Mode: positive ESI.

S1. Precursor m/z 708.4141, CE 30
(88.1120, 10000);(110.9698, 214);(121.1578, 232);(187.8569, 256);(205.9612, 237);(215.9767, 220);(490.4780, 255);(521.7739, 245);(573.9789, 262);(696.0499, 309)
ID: Unknown. RT 15.3 min.

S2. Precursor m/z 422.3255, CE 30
(57.0699, 1366) C4H9+;(71.0855, 1537) C5H11+;(92.0106, 208);(149.0230, 10000) C8H5O3+;(167.0339, 1421) C8H7O4+;(287.9009, 208);(340.8203, 209);(345.0119, 207);(357.7569, 226);(408.4025, 238)
ID: Ion C25H44NO4+, likely [M+NH4]+ of C25H40O4; structure open. Likely class: Benzene and substituted derivatives. RT 15.4 min.

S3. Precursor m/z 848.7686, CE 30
(92.0091, 9243);(95.0849, 2003) C7H11+;(109.1009, 2732) C8H13+;(549.4860, 5518) C35H65O4+;(575.4973, 8428);(577.5190, 10000) C37H69O4+;(740.0607, 2499)
ID: Ion formula probably C53H102NO6+. RT 15.4 min.

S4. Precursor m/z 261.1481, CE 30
(57.0700, 1605) C4H9+;(71.0853, 1597) C5H11+;(121.0281, 306);(149.0229, 10000) C8H5O3+
ID: Ion formula C16H21O3+; adduct and structure open. RT 15.4 min.

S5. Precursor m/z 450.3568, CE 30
(60.0808, 10000) C3H10N+;(149.0228, 1048) C8H5O3+
ID: Ion formula C27H48NO4+; adduct and structure open. RT 15.4 min.

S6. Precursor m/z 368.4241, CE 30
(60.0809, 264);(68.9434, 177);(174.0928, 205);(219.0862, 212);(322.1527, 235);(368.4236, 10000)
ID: Unknown. RT 15.4 min.

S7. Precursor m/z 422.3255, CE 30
(57.0699, 1063) C4H9+;(60.0807, 225);(71.0853, 1584) C5H11+;(149.0228, 10000) C8H5O3+;(167.0328, 1177) C8H7O4+
ID: Ion C25H44NO4+, likely [M+NH4]+ of C25H40O4; structure open. RT 15.5 min.

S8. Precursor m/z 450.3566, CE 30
(60.0809, 10000) C3H10N+;(149.0230, 837) C8H5O3+
ID: Ion formula C27H48NO4+; adduct and structure open. RT 15.5 min.

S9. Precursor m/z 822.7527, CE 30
(57.0700, 1676) C4H9+;(71.0854, 1860) C5H11+;(81.0698, 1348) C6H9+;(83.0854, 1761) C6H11+;(85.1010, 1217) C6H13+;(92.0085, 1608);(95.0853, 2161) C7H11+;(109.1010, 1469) C8H13+;(549.4865, 10000) C35H65O4+;(551.5016, 4500) C35H67O4+
ID: Lipid: TG 48:1 (C51H96O6, [M+NH4]+). RT 15.5 min.

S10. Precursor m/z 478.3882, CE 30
(71.0853, 341);(88.1120, 10000) C5H14N+
ID: Ion formula C29H52NO4+; adduct and structure open. Likely class: Steroids and steroid derivatives. RT 15.5 min.

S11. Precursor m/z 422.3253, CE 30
(57.0698, 794) C4H9+;(71.0855, 1458) C5H11+;(92.0090, 756);(149.0230, 10000) C8H5O3+;(167.0338, 1465) C8H7O4+;(304.3120, 219)
ID: Ion C25H44NO4+, likely [M+NH4]+ of C25H40O4; structure open. RT 15.6 min.

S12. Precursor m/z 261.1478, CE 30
(57.0700, 1582) C4H9+;(71.0853, 1217) C5H11+;(121.0278, 348);(149.0229, 10000) C8H5O3+
ID: Ion formula C16H21O3+; adduct and structure open. RT 15.6 min.

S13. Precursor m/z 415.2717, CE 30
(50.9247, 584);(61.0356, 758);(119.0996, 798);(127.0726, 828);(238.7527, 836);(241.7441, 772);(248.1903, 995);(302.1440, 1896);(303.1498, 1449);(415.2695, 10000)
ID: No confident match or formula. RT 15.6 min.

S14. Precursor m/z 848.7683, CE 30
(67.0541, 5444) C5H7+;(81.0695, 8115) C6H9+;(83.0852, 6050) C6H11+;(92.0126, 10000);(95.0856, 7202) C7H11+;(109.1008, 6953) C8H13+;(121.1010, 5889) C9H13+;(135.1173, 5181) C10H15+;(575.5029, 5664) C37H67O4+;(577.5128, 6831)
ID: Ion formula C53H102NO6+; adduct and structure open. RT 15.7 min.

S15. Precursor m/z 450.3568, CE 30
(60.0808, 10000) C3H10N+;(149.0228, 815) C8H5O3+
ID: Ion formula C27H48NO4+; adduct and structure open. RT 15.7 min.

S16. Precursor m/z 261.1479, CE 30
(57.0700, 1827) C4H9+;(71.0853, 1661) C5H11+;(121.0280, 399);(149.0229, 10000) C8H5O3+
ID: Ion formula C16H21O3+; adduct and structure open. Likely class: Benzene and substituted derivatives. RT 15.7 min.

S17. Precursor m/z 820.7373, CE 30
(67.0539, 2773) C5H7+;(69.0697, 2788) C5H9+;(81.0696, 3672) C6H9+;(83.0854, 3201) C6H11+;(95.0856, 4087) C7H11+;(97.1010, 2593) C7H13+;(121.1009, 3262) C9H13+;(135.1165, 3101) C10H15+;(547.4714, 5728) C35H63O4+;(549.4841, 10000)
ID: Level 3: TG 48:2 | C51H94O6 | [M+NH4]+. RT 15.8 min.

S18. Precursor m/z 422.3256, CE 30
(57.0701, 955) C4H9+;(60.0806, 222);(71.0853, 1698) C5H11+;(73.9107, 215);(89.0594, 228);(95.9101, 217);(120.9808, 207);(149.0227, 10000) C8H5O3+;(167.0339, 1090) C8H7O4+;(271.7836, 228)
ID: Ion C25H44NO4+, likely [M+NH4]+ of C25H40O4; structure open. RT 15.8 min.

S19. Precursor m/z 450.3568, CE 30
(60.0808, 10000) C3H10N+;(71.0854, 288);(92.0102, 341);(149.0230, 803) C8H5O3+
ID: Ion formula C27H48NO4+; adduct and structure open. RT 15.8 min.

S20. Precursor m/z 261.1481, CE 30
(57.0700, 1688) C4H9+;(71.0853, 1440) C5H11+;(121.0280, 321);(149.0229, 10000) C8H5O3+
ID: Ion formula C16H21O3+; adduct and structure open. RT 15.8 min.

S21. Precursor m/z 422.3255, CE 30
(57.0700, 804) C4H9+;(71.0853, 1410) C5H11+;(92.0086, 280);(149.0228, 10000) C8H5O3+;(167.0335, 1516) C8H7O4+;(412.0866, 266)
ID: Ion C25H44NO4+, likely [M+NH4]+ of C25H40O4; structure open. RT 15.9 min.

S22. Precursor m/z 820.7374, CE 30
(69.0698, 1627) C5H9+;(81.0697, 1547) C6H9+;(95.0855, 1106) C7H11+;(109.1014, 1246) C8H13+;(135.1166, 1417) C10H15+;(137.1320, 1201) C10H17+;(237.2221, 1471);(521.4588, 1731);(547.4752, 4609);(549.4854, 10000) C35H65O4+
ID: Ion C51H98NO6+, likely [M+NH4]+ of C51H94O6; structure open. RT 15.9 min.

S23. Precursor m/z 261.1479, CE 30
(57.0700, 1552) C4H9+;(71.0853, 1483) C5H11+;(121.0279, 399);(149.0229, 10000) C8H5O3+
ID: Ion formula C16H21O3+; adduct and structure open. RT 15.9 min.

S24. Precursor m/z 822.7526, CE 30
(57.0700, 6553) C4H9+;(67.0541, 4495) C5H7+;(69.0697, 4338) C5H9+;(71.0853, 7266) C5H11+;(81.0696, 8027) C6H9+;(83.0854, 4719) C6H11+;(85.1010, 5078) C6H13+;(95.0853, 10000) C7H11+;(109.1008, 4839) C8H13+;(549.4832, 4214)
ID: triacylglycerol; TG 48:1; C51H96O6; [M+NH4]+. RT 16.0 min.

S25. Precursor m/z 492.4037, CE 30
(85.1010, 833) C6H13+;(102.1275, 10000)
ID: Ion formula probably C30H54NO4+. RT 16.0 min.

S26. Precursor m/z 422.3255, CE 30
(57.0700, 862) C4H9+;(71.0854, 1576) C5H11+;(92.0086, 208);(149.0228, 10000) C8H5O3+;(167.0332, 1311) C8H7O4+;(178.9774, 216);(399.9065, 237)
ID: Ion C25H44NO4+, likely [M+NH4]+ of C25H40O4; structure open. RT 16.0 min.

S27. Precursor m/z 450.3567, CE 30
(60.0809, 10000) C3H10N+;(92.0070, 211);(149.0231, 927) C8H5O3+
ID: Ion formula C27H48NO4+; adduct and structure open. RT 16.0 min.

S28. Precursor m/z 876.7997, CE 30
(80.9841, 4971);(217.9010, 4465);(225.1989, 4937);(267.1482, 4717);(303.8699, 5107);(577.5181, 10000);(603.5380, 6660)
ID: Not annotated. RT 16.0 min.

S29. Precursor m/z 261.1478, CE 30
(57.0699, 1683) C4H9+;(71.0853, 1721) C5H11+;(121.0279, 424) C7H5O2+;(149.0229, 10000) C8H5O3+
ID: Ion formula C16H21O3+; adduct and structure open. RT 16.0 min.

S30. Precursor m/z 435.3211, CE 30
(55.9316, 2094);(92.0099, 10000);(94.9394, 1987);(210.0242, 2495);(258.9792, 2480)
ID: Not annotated. RT 16.0 min.

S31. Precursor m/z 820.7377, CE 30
(81.0695, 1344) C6H9+;(94.0296, 1078);(95.0852, 1014) C7H11+;(121.1003, 976) C9H13+;(547.4697, 4231) C35H63O4+;(549.4854, 10000) C35H65O4+;(799.2168, 1516);(810.5609, 1426)
ID: Level 3: TG 48:2 | C51H94O6 | [M+NH4]+. RT 16.0 min.

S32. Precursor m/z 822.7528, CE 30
(57.0700, 5029) C4H9+;(67.0540, 2971) C5H7+;(69.0698, 2949) C5H9+;(71.0853, 4370) C5H11+;(81.0697, 5728) C6H9+;(83.0852, 2590) C6H11+;(85.1010, 3152) C6H13+;(95.0853, 5469) C7H11+;(549.4851, 10000) C35H65O4+;(551.5004, 3650) C35H67O4+
ID: Lipid: TG 48:1 (C51H96O6, [M+NH4]+). RT 16.1 min.

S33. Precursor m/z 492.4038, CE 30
(85.1010, 604) C6H13+;(102.1275, 10000)
ID: Ion formula probably C30H54NO4+. RT 16.1 min.

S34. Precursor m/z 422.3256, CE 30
(57.0700, 984) C4H9+;(71.0851, 1700) C5H11+;(115.1077, 290);(149.0228, 10000) C8H5O3+;(167.0334, 1541) C8H7O4+;(209.1760, 293);(255.9359, 279);(356.7900, 272)
ID: Ion C25H44NO4+, likely [M+NH4]+ of C25H40O4; structure open. RT 16.1 min.

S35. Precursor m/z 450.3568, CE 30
(60.0807, 10000) C3H10N+;(149.0225, 825) C8H5O3+
ID: Ion formula C27H48NO4+; adduct and structure open. RT 16.1 min.

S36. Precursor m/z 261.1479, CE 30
(57.0700, 1566) C4H9+;(71.0853, 1537) C5H11+;(121.0283, 311);(149.0229, 10000) C8H5O3+
ID: Ion formula C16H21O3+; adduct and structure open. RT 16.1 min.

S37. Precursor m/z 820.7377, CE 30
(83.0857, 1241) C6H11+;(95.0856, 1646) C7H11+;(121.1015, 1292) C9H13+;(135.1172, 1334) C10H15+;(237.2222, 810);(521.4543, 1293) C33H61O4+;(547.4713, 4514) C35H63O4+;(549.4875, 10000) C35H65O4+;(575.5037, 944) C37H67O4+;(700.2187, 877)
ID: [M+NH4]+ of TG 48:2, C51H94O6 (rule-based lipid annotation). RT 16.2 min.

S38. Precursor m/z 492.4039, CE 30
(60.0807, 207);(85.1010, 818) C6H13+;(102.1275, 10000)
ID: Ion formula probably C30H54NO4+. RT 16.2 min.

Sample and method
Organism: Mus musculus
Acquired on: Thermo Q Exactive Orbitrap
Preparation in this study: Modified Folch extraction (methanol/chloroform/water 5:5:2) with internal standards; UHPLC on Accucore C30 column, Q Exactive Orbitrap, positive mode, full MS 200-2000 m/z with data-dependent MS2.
Sample metadata: material: differentiated adipocytes (cultured cells); dose: 100 uM; strain: 3T3-L1; treatment: odd-chain fatty acid mix (FA 15:0, FA 17:0); time: 96 h; genotype: wild type
Dataset: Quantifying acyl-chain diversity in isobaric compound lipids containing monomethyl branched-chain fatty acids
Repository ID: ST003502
